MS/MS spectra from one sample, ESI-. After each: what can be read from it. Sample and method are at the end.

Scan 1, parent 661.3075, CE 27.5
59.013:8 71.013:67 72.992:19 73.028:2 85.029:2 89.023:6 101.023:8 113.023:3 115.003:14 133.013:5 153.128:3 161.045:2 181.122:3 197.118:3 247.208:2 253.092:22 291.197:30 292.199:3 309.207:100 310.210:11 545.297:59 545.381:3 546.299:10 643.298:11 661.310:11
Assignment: C31H49O15-; most likely C31H50O15 as [M-H]-. No structure assigned.
Fragment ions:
  m/z 253.092 C9H17O8-
  m/z 291.197 C18H27O3-
  m/z 309.207 C18H29O4-
  m/z 545.297 C27H45O11-
  m/z 643.298 C31H47O14- (H2O lost)
  m/z 661.310 precursor

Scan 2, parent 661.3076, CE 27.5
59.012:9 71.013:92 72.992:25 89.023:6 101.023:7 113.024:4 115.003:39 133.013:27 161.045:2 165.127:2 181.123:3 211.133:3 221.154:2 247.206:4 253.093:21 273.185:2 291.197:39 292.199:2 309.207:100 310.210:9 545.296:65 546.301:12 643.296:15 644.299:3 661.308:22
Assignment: C31H49O15-; most likely C31H50O15 as [M-H]-. No structure assigned.
Fragment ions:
  m/z 247.206 C17H27O-
  m/z 253.093 C9H17O8-
  m/z 291.197 C18H27O3-
  m/z 309.207 C18H29O4-
  m/z 545.296 C27H45O11-
  m/z 643.296 C31H47O14- (H2O lost)
  m/z 661.308 precursor

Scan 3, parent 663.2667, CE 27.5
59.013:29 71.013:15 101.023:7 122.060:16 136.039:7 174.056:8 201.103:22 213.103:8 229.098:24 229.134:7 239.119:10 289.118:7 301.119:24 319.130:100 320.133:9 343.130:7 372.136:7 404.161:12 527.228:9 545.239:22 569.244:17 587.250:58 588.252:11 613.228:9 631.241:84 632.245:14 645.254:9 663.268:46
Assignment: C34H39N4O10-; most likely C34H40N4O10 as [M-H]-. No structure assigned.
Fragment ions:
  m/z 122.060 C5H6N4-•
  m/z 174.056 C10H8NO2-
  m/z 201.103 C12H13N2O-
  m/z 213.103 C13H13N2O-
  m/z 229.098 C13H13N2O2-
  m/z 229.134 C14H17N2O-
  m/z 239.119 C15H15N2O-
  m/z 301.119 C16H17N2O4-
  m/z 319.130 C16H19N2O5-
  m/z 343.130 C18H19N2O5-
  m/z 372.136 C22H18N3O3-
  m/z 404.161 C23H22N3O4-
  m/z 587.250 C32H35N4O7- (C2H4O3 lost)
  m/z 631.241 C33H35N4O9- (CH4O lost)
  m/z 663.268 precursor

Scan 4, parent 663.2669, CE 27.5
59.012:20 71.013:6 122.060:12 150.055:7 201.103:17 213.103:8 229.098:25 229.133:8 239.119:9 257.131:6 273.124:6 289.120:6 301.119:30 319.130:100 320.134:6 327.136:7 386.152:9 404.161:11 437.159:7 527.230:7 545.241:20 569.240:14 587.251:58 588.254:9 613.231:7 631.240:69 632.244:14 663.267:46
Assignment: C34H39N4O10-; most likely C34H40N4O10 as [M-H]-. No structure assigned.
Fragment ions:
  m/z 122.060 C5H6N4-•
  m/z 201.103 C12H13N2O-
  m/z 213.103 C13H13N2O-
  m/z 229.098 C13H13N2O2-
  m/z 239.119 C15H15N2O-
  m/z 257.131 C15H17N2O2-
  m/z 289.120 C15H17N2O4-
  m/z 301.119 C16H17N2O4-
  m/z 319.130 C16H19N2O5-
  m/z 327.136 C18H19N2O4-
  m/z 386.152 C23H20N3O3-
  m/z 404.161 C23H22N3O4-
  m/z 587.251 C32H35N4O7- (C2H4O3 lost)
  m/z 613.231 C33H33N4O8- (CH6O2 lost)
  m/z 631.240 C33H35N4O9- (CH4O lost)
  m/z 663.267 precursor

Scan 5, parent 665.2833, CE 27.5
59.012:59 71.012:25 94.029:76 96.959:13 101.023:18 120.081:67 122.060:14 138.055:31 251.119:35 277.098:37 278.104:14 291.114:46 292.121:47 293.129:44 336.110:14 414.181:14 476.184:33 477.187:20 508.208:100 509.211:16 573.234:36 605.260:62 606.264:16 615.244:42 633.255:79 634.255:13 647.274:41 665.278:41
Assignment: Precursor ion composition C33H36F3N8O4-; no structure assigned.
Fragment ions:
  m/z 292.121 C16H14N5O-
  m/z 336.110 C17H14N5O3-
  m/z 508.208 C26H25F3N7O-
  m/z 605.260 C31H32F3N8O2- (C2H4O2 lost)
  m/z 615.244 C32H30F3N8O2- (CH6O2 lost)
  m/z 633.255 C32H32F3N8O3- (CH4O lost)
  m/z 647.274 C33H34F3N8O3- (H2O lost)
  m/z 665.278 precursor

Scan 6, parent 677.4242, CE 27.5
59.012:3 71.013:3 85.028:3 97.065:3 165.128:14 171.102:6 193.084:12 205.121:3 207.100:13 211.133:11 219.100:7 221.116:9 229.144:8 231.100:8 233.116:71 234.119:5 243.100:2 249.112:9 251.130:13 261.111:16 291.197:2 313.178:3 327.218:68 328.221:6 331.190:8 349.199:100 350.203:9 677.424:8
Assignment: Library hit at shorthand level: FA 18:2;O3 | C18H32O5 | [2M+Na-2H]-. Only the carbons, unsaturation and extra oxygens of the chain are known. Compound class: fatty acid. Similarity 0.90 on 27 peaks.
Fragment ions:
  m/z 193.084 C9H14NaO3-
  m/z 205.121 C11H18NaO2-
  m/z 207.100 C10H16NaO3-
  m/z 211.133 C12H19O3-
  m/z 219.100 C11H16NaO3-
  m/z 221.116 C11H18NaO3-
  m/z 231.100 C12H16NaO3-
  m/z 233.116 C12H18NaO3-
  m/z 243.100 C13H16NaO3-
  m/z 249.112 C12H18NaO4-
  m/z 251.130 C14H19O4-
  m/z 261.111 C13H18NaO4-
  m/z 291.197 C18H27O3-
  m/z 313.178 C18H26NaO3-
  m/z 327.218 C18H31O5-
  m/z 331.190 C18H28NaO4-
  m/z 349.199 C18H30NaO5-
  m/z 677.424 precursor

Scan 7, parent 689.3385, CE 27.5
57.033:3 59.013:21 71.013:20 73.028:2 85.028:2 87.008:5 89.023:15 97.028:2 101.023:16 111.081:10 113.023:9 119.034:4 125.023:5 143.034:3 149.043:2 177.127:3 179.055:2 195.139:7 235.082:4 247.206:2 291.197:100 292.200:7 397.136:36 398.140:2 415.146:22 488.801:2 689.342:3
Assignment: Ion formula C33H53O15-; adduct and structure open. Class: Fatty Acyls.
Fragment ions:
  m/z 111.081 C7H11O-
  m/z 195.139 C12H19O2-
  m/z 291.197 C18H27O3-
  m/z 397.136 C15H25O12-
  m/z 415.146 C15H27O13-
  m/z 689.342 precursor

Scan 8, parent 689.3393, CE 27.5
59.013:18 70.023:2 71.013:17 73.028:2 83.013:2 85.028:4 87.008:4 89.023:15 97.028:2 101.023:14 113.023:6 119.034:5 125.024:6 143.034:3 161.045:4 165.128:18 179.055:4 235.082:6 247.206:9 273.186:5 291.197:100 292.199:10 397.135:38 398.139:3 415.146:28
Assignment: Ion formula C33H53O15-; adduct and structure open.
Fragment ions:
  m/z 235.082 C9H15O7-
  m/z 247.206 C17H27O-
  m/z 273.186 C18H25O2-
  m/z 291.197 C18H27O3-
  m/z 397.135 C15H25O12-
  m/z 415.146 C15H27O13-

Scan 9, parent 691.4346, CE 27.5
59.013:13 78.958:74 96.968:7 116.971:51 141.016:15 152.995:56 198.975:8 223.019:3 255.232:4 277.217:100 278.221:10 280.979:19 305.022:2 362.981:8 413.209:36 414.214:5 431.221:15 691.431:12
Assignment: PA 18:3_18:3, C39H65O8P, [M-H]-; phosphatidic acid by its class-specific fragments.
Fragment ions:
  m/z 277.217 C18H29O2-
  m/z 413.209 C21H34O6P-
  m/z 431.221 C21H36O7P-
  m/z 691.431 precursor

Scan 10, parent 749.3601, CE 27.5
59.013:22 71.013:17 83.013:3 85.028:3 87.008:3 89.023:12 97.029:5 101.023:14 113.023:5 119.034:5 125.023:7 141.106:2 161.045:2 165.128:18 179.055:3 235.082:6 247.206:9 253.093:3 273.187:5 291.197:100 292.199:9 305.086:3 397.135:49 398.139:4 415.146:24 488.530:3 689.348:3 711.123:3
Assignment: Ion formula C35H57O17-; adduct and structure open.
Fragment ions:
  m/z 97.029 C5H5O2-
  m/z 165.128 C11H17O-
  m/z 235.082 C9H15O7-
  m/z 247.206 C17H27O-
  m/z 273.187 C18H25O2-
  m/z 291.197 C18H27O3-
  m/z 397.135 C15H25O12-
  m/z 415.146 C15H27O13-

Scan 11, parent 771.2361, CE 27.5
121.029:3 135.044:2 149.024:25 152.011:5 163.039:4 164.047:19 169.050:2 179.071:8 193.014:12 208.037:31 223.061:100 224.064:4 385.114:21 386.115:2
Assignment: Ion formula C34H43O20-; adduct and structure open.
Fragment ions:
  m/z 163.039 C9H7O3-
  m/z 179.071 C10H11O3-
  m/z 193.014 C9H5O5-
  m/z 208.037 C10H8O5-•
  m/z 223.061 C11H11O5-
  m/z 385.114 C17H21O10-

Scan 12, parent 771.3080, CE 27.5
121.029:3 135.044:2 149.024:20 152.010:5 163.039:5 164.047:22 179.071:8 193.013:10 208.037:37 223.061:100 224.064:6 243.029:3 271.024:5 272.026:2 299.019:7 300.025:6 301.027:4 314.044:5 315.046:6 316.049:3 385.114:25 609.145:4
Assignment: Ion formula C36H51O18-; adduct and structure open.
Fragment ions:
  m/z 208.037 C10H8O5-•
  m/z 223.061 C11H11O5-
  m/z 385.114 C17H21O10-

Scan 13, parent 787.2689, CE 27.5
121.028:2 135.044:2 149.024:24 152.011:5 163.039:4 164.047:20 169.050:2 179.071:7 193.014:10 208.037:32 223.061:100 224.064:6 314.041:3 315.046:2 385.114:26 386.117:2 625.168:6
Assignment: Ion formula C35H47O20-; adduct and structure open.
Fragment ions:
  m/z 163.039 C9H7O3-
  m/z 179.071 C10H11O3-
  m/z 193.014 C9H5O5-
  m/z 208.037 C10H8O5-•
  m/z 223.061 C11H11O5-
  m/z 385.114 C17H21O10-

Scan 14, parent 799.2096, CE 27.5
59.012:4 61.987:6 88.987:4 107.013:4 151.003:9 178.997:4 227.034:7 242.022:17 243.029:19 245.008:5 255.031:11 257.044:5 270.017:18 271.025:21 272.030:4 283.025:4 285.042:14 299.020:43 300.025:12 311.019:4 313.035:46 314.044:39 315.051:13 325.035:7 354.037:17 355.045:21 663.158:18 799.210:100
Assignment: Ion formula C38H39O19-; adduct and structure open. Class: Flavonoids.
Fragment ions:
  m/z 243.029 C13H7O5-
  m/z 285.042 C15H9O6-
  m/z 313.035 C16H9O7-
  m/z 314.044 C16H10O7-•
  m/z 315.051 C16H11O7-
  m/z 325.035 C17H9O7-
  m/z 355.045 C18H11O8-
  m/z 663.158 C30H31O17-
  m/z 799.210 precursor

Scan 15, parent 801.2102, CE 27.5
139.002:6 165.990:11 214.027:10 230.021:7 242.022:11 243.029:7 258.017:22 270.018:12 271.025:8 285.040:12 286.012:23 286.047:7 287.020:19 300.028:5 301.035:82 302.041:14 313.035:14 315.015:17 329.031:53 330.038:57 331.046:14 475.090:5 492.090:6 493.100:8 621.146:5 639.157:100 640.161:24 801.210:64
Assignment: C34H41O22-; most likely C34H42O22 as [M-H]-. No structure assigned. Class: Flavonoids.
Fragment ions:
  m/z 285.040 C15H9O6-
  m/z 301.035 C15H9O7-
  m/z 329.031 C16H9O8-
  m/z 330.038 C16H10O8-•
  m/z 331.046 C16H11O8-
  m/z 475.090 C22H19O12-
  m/z 493.100 C22H21O13-
  m/z 621.146 C28H29O16-
  m/z 639.157 C28H31O17-
  m/z 801.210 precursor

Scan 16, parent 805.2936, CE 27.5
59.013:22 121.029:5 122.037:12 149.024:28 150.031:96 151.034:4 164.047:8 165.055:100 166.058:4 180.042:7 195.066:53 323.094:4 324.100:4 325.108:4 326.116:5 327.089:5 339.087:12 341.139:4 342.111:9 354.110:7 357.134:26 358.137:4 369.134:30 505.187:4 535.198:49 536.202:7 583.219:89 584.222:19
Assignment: C39H49O18-; most likely C37H46O16 as [M+CH3COO]-. No structure assigned.
Fragment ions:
  m/z 122.037 C7H6O2-•
  m/z 165.055 C9H9O3-
  m/z 195.066 C10H11O4-
  m/z 323.094 C19H15O5-
  m/z 339.087 C19H15O6-
  m/z 357.134 C20H21O6-
  m/z 369.134 C21H21O6-
  m/z 505.187 C29H29O8-
  m/z 535.198 C30H31O9-
  m/z 583.219 C31H35O11-

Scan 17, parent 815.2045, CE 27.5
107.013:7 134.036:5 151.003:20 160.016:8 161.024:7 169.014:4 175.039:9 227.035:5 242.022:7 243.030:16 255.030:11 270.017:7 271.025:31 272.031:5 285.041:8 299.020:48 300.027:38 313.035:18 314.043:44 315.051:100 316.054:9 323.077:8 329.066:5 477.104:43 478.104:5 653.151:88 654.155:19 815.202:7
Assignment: C38H39O20-; most likely C38H40O20 as [M-H]-. No structure assigned.
Fragment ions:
  m/z 161.024 C9H5O3-
  m/z 169.014 C7H5O5-
  m/z 175.039 C10H7O3-
  m/z 227.035 C13H7O4-
  m/z 243.030 C13H7O5-
  m/z 285.041 C15H9O6-
  m/z 300.027 C15H8O7-•
  m/z 313.035 C16H9O7-
  m/z 314.043 C16H10O7-•
  m/z 315.051 C16H11O7-
  m/z 323.077 C15H15O8-
  m/z 329.066 C17H13O7-
  m/z 477.104 C22H21O12-
  m/z 653.151 C32H29O15-
  m/z 815.202 precursor
Candidates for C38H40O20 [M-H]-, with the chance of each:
  COc1cc(C=CC(=O)OCC2OC(Oc3cc(O)c4c(=O)c(OC5OC(CO)C(O)C(O)C5O)c(-c5ccc(O)c(OC)c5)oc4c3)C(O)C(O)C2O)ccc1O (in silico), p=0.06
  COc1cc(C=CC(=O)OCC2OC(Oc3c(-c4ccc(O)c(OC)c4)oc4cc(OC5OC(CO)C(O)C(O)C5O)cc(O)c4c3=O)C(O)C(O)C2O)ccc1O (in silico), p=0.06
  COc1cc(C=CC(=O)OCC2OC(Oc3c(-c4ccc(OC5OC(CO)C(O)C(O)C5O)c(OC)c4)oc4cc(O)cc(O)c4c3=O)C(O)C(O)C2O)ccc1O (in silico), p=0.03
  something else, p=0.85

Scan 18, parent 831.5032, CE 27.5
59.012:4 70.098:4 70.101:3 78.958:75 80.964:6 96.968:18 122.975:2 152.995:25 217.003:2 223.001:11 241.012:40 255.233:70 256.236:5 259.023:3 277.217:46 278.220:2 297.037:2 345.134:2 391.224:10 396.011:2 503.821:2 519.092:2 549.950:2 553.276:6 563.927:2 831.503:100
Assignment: PI 16:0_18:3, C43H77O13P, [M-H]-; phosphatidylinositol by its class-specific fragments.
Fragment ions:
  m/z 223.001 C6H8O7P-
  m/z 241.012 C6H10O8P-
  m/z 255.233 C16H31O2-
  m/z 277.217 C18H29O2-
  m/z 831.503 precursor

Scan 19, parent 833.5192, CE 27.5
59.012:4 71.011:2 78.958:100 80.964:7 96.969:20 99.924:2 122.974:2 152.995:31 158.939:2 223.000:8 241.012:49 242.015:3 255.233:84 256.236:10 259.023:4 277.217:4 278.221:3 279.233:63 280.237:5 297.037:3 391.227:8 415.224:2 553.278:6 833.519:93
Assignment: Fragments are those of a phosphatidylinositol. Mass fits PI 16:0_18:2, C43H79O13P, as [M-H]-. Double-bond positions are not determined.
Fragment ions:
  m/z 152.995 C3H6O5P-
  m/z 241.012 C6H10O8P-
  m/z 255.233 C16H31O2-
  m/z 277.217 C18H29O2-
  m/z 279.233 C18H31O2-
  m/z 391.227 C19H36O6P-
  m/z 553.278 C25H46O11P-
  m/z 833.519 precursor

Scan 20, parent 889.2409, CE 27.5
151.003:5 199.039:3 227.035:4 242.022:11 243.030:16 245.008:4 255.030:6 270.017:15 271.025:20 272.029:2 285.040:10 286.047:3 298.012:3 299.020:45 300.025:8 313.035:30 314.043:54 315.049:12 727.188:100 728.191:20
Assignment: C41H45O22-; most likely C41H46O22 as [M-H]-. No structure assigned. Class: Flavonoids.
Fragment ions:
  m/z 243.030 C13H7O5-
  m/z 285.040 C15H9O6-
  m/z 313.035 C16H9O7-
  m/z 314.043 C16H10O7-•
  m/z 727.188 C35H35O17-

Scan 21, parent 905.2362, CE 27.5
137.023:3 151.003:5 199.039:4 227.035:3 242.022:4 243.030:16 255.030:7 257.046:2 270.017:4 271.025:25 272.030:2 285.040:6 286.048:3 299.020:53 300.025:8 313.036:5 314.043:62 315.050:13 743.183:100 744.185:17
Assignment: C41H45O23-; most likely C41H46O23 as [M-H]-. No structure assigned. Class: Flavonoids.
Fragment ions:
  m/z 243.030 C13H7O5-
  m/z 285.040 C15H9O6-
  m/z 313.036 C16H9O7-
  m/z 314.043 C16H10O7-•
  m/z 743.183 C35H35O18-

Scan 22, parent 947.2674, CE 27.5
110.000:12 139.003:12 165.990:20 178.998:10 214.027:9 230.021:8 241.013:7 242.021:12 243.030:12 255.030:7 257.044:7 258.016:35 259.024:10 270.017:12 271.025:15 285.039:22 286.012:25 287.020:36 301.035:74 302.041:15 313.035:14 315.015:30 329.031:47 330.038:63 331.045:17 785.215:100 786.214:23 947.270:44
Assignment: C40H51O26-; most likely C40H52O26 as [M-H]-. No structure assigned. Class: Flavonoids.
Fragment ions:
  m/z 243.030 C13H7O5-
  m/z 301.035 C15H9O7-
  m/z 329.031 C16H9O8-
  m/z 330.038 C16H10O8-•
  m/z 331.045 C16H11O8-
  m/z 785.215 C34H41O21-
  m/z 947.270 precursor

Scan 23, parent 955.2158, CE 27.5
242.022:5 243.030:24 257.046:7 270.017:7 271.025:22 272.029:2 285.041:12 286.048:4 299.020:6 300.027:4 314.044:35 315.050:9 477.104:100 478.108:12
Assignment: Ion formula C44H43O24-; adduct and structure open. Class: Flavonoids.
Fragment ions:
  m/z 243.030 C13H7O5-
  m/z 257.046 C14H9O5-
  m/z 285.041 C15H9O6-
  m/z 314.044 C16H10O7-•
  m/z 477.104 C22H21O12-

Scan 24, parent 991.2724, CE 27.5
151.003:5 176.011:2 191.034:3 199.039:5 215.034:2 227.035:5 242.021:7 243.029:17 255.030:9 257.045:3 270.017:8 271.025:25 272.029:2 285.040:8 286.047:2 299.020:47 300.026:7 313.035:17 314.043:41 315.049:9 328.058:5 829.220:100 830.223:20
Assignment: C45H51O25-; most likely C45H52O25 as [M-H]-. No structure assigned. Class: Flavonoids.
Fragment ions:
  m/z 199.039 C12H7O3-
  m/z 227.035 C13H7O4-
  m/z 243.029 C13H7O5-
  m/z 285.040 C15H9O6-
  m/z 313.035 C16H9O7-
  m/z 314.043 C16H10O7-•
  m/z 829.220 C39H41O20-
Candidates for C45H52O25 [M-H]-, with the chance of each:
  COc1cc(-c2oc3cc(OC4OC(C)C(O)C(O)C4O)cc(O)c3c(=O)c2OC2OC(CO)C(O)C(O)C2OC2OC(COC(=O)C=Cc3cc(OC)c(O)c(OC)c3)C(O)C(O)C2O)ccc1O, p=0.17
  COc1cc(-c2oc3cc(O)cc(O)c3c(=O)c2OC2OC(COC3OC(C)C(O)C(O)C3O)C(O)C(O)C2OC2OC(COC(=O)C=Cc3cc(OC)c(O)c(OC)c3)C(O)C(O)C2O)ccc1O (in silico), p=0.12
  COc1cc(-c2oc3cc(O)cc(O)c3c(=O)c2OC2OC(COC(=O)C=Cc3cc(OC)c(OC4OC(CO)C(O)C(O)C4O)c(OC)c3)C(O)C(O)C2OC2OC(C)C(O)C(O)C2O)ccc1O (in silico), p=0.03
  something else, p=0.68

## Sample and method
Organism listed for the study: Opuntia dillenii
Instrument: Q Exactive
Project: Reference metabolome of Opuntia dillenii, several tissues, redundant spectra removed
